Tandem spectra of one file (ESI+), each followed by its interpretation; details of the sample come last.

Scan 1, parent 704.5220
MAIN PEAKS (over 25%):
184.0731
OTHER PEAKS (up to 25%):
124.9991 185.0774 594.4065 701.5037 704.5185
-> Peaks explained: 184.0731 C5H15NO4P+, 124.9991 C2H6O4P+. Fragments are those of a phosphatidylcholine. Mass fits PC 30:1, C38H74NO8P, as [M+H]+. Retention 780 s.

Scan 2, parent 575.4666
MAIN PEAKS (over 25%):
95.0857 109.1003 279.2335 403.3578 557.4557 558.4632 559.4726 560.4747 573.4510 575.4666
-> Fragments: 557.4557 C36H61O4+, 403.3578 C27H47O2+, 109.1003 C8H13+, 95.0857 C7H11+. Ion formula probably C36H63O5+. Confidence 0.73. Retention 703 s.

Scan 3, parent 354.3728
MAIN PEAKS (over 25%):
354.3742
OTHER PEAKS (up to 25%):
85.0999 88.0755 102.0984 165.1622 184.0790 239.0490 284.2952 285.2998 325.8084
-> Likely formula C23H47NO ([M+H]+, ion C23H48NO+). Confidence 0.96. Retention 733 s.

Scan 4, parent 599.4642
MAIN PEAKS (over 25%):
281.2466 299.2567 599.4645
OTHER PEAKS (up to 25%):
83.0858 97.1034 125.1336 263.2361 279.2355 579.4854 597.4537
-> The ion is C36H64NaO5+. This ion alone may not settle the call. Confidence 0.92. Retention 738 s.

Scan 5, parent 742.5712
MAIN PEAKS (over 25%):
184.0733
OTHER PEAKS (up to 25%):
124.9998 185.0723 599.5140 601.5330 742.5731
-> Fragments: 601.5330 C36H74O4P+, 599.5140 C36H72O4P+, 184.0733 C5H15NO4P+, 124.9998 C2H6O4P+. Likely formula C42H80NO7P ([M+H]+, ion C42H81NO7P+). Class: Glycerophospholipids. Confidence 0.94. Retention 878 s.

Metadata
Organism: Homo sapiens
Mass spectrometer: maXis 4G
Preparation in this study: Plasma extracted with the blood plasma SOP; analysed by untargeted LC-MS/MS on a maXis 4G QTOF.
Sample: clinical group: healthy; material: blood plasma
Study: Nobel twin study blood plasma
MassIVE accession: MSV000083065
